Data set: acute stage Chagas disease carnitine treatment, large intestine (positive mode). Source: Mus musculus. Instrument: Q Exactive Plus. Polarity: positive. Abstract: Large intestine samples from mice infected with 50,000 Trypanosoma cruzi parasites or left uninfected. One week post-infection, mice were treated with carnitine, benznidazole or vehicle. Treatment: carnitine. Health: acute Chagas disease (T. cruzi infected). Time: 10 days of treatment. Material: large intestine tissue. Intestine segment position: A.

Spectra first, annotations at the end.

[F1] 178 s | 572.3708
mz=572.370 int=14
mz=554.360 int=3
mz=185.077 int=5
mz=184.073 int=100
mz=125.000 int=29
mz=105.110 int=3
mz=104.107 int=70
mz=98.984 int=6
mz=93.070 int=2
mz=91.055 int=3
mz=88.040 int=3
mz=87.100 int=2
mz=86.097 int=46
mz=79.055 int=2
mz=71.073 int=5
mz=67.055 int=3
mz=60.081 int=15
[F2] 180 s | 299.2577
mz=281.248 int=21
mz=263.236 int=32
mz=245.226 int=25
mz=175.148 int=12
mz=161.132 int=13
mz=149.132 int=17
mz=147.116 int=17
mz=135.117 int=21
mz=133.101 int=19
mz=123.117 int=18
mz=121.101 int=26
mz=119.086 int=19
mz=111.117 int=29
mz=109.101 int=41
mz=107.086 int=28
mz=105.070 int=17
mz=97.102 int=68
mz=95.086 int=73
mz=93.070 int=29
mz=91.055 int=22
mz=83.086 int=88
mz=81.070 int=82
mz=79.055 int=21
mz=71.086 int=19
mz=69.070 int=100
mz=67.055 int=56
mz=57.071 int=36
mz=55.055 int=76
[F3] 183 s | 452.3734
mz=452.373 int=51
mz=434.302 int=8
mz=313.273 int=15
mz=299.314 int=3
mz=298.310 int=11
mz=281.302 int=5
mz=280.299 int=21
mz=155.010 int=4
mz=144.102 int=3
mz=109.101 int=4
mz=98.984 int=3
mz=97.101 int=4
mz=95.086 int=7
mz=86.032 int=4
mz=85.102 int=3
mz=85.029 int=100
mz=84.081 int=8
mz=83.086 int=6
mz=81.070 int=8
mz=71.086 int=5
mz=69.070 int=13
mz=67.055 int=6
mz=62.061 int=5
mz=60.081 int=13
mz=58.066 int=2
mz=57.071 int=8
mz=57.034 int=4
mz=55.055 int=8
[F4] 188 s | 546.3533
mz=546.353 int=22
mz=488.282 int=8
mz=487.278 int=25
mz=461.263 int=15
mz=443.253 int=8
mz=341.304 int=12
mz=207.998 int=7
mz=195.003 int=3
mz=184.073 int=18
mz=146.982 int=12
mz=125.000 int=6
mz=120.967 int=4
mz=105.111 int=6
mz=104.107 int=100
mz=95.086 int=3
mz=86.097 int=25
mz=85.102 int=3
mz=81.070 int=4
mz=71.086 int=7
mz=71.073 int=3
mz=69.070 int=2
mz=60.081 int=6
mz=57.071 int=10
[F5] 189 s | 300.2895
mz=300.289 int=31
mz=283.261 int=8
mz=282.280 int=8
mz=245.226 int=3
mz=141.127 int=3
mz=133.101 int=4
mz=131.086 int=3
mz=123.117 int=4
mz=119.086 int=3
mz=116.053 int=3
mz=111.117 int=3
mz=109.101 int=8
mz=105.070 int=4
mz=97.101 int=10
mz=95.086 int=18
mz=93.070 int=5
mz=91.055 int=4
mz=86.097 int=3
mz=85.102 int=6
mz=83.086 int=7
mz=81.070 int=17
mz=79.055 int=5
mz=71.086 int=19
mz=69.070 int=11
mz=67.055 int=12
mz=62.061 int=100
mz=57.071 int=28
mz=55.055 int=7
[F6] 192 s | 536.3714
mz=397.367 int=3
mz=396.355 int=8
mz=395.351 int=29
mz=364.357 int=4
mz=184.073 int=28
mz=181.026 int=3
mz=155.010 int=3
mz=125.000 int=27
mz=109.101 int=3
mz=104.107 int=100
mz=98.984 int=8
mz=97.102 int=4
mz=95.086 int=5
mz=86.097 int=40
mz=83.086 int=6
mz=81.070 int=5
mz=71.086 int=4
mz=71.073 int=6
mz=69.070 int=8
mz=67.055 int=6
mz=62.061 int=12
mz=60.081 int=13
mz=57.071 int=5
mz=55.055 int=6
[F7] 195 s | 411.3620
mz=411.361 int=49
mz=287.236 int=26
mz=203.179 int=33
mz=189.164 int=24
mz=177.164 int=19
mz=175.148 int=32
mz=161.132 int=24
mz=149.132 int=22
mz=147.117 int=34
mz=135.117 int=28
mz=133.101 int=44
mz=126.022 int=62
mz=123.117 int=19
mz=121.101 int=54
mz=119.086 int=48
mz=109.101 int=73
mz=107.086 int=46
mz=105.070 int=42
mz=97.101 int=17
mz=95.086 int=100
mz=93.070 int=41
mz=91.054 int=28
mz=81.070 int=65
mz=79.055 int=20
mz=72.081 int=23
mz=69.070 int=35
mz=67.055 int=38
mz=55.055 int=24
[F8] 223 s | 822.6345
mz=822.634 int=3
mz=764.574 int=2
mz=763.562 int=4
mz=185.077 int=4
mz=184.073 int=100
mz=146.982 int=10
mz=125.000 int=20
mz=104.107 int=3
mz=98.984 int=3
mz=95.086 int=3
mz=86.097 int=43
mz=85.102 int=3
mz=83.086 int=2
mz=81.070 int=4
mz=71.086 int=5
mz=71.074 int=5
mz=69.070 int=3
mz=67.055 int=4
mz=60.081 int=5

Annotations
F1 (572.3708): LPC 22:4, C30H54NO7P, [M+H]+; lysophosphatidylcholine by its class-specific fragments. The chain is known only by its carbons and double bonds.
Assigned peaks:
60.081 = C3H10N+
86.097 = C5H12N+
98.984 = H4O4P+
104.107 = C5H14NO+
125.000 = C2H6O4P+
184.073 = C5H15NO4P+
572.370 = C30H55NO7P+ precursor
F2 (299.2577): Composition C18H35O3+; not identified further.
Assigned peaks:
55.055 = C4H7+
57.071 = C4H9+
67.055 = C5H7+
69.070 = C5H9+
71.086 = C5H11+
79.055 = C6H7+
81.070 = C6H9+
83.086 = C6H11+
91.055 = C7H7+
93.070 = C7H9+
95.086 = C7H11+
97.102 = C7H13+
105.070 = C8H9+
107.086 = C8H11+
109.101 = C8H13+
111.117 = C8H15+
119.086 = C9H11+
121.101 = C9H13+
123.117 = C9H15+
133.101 = C10H13+
135.117 = C10H15+
147.116 = C11H15+
149.132 = C11H17+
161.132 = C12H17+
245.226 = C18H29+ loss of 3 H2O
281.248 = C18H33O2+ loss of H2O
F3 (452.3734): Composition C27H50NO4+; not identified further.
Assigned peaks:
55.055 = C4H7+
57.034 = C3H5O+
57.071 = C4H9+
60.081 = C3H10N+
62.061 = C2H8NO+
67.055 = C5H7+
69.070 = C5H9+
71.086 = C5H11+
81.070 = C6H9+
83.086 = C6H11+
84.081 = C5H10N+
85.029 = C4H5O2+
95.086 = C7H11+
109.101 = C8H13+
280.299 = C19H38N+
298.310 = C19H40NO+
313.273 = C19H37O3+
452.373 = C27H50NO4+ precursor
F4 (546.3533): Tentative composition C26H54NNaO7P+.
Assigned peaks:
57.071 = C4H9+
60.081 = C3H10N+
71.086 = C5H11+
86.097 = C5H12N+
104.107 = C5H14NO+
146.982 = C2H5NaO4P+
207.998 = C3H8NNaO6P+
341.304 = C21H41O3+
443.253 = C21H41NaO6P+
461.263 = C21H43NaO7P+ loss of C5H11N
487.278 = C23H45NaO7P+ loss of C3H9N
546.353 = C26H54NNaO7P+ precursor
F5 (300.2895): Lipid: NAE 16:0 (C18H37NO2, [M+H]+).
Assigned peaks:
55.055 = C4H7+
57.071 = C4H9+
62.061 = C2H8NO+
67.055 = C5H7+
69.070 = C5H9+
71.086 = C5H11+
79.055 = C6H7+
81.070 = C6H9+
83.086 = C6H11+
85.102 = C6H13+
93.070 = C7H9+
95.086 = C7H11+
97.101 = C7H13+
109.101 = C8H13+
133.101 = C10H13+
282.280 = C18H36NO+ loss of H2O
300.289 = C18H38NO2+ precursor
F6 (536.3714): Composition C27H55NO7P+; not identified further.
Assigned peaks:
55.055 = C4H7+
57.071 = C4H9+
60.081 = C3H10N+
62.061 = C2H8NO+
67.055 = C5H7+
69.070 = C5H9+
71.086 = C5H11+
81.070 = C6H9+
83.086 = C6H11+
86.097 = C5H12N+
95.086 = C7H11+
97.102 = C7H13+
98.984 = H4O4P+
104.107 = C5H14NO+
125.000 = C2H6O4P+
184.073 = C5H15NO4P+
364.357 = C24H46NO+
395.351 = C25H47O3+
F7 (411.3620): Level 4: C29H47O+.
Assigned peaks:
55.055 = C4H7+
67.055 = C5H7+
69.070 = C5H9+
79.055 = C6H7+
81.070 = C6H9+
91.054 = C7H7+
93.070 = C7H9+
95.086 = C7H11+
97.101 = C7H13+
105.070 = C8H9+
107.086 = C8H11+
109.101 = C8H13+
119.086 = C9H11+
121.101 = C9H13+
123.117 = C9H15+
133.101 = C10H13+
135.117 = C10H15+
147.117 = C11H15+
149.132 = C11H17+
161.132 = C12H17+
175.148 = C13H19+
177.164 = C13H21+
189.164 = C14H21+
203.179 = C15H23+
287.236 = C20H31O+
411.361 = C29H47O+ precursor
F8 (822.6345): Composition C46H90NNaO7P+; not identified further. This ion alone may not settle the call.
Assigned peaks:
60.081 = C3H10N+
71.086 = C5H11+
86.097 = C5H12N+
146.982 = C2H5NaO4P+
822.634 = C46H90NNaO7P+ precursor
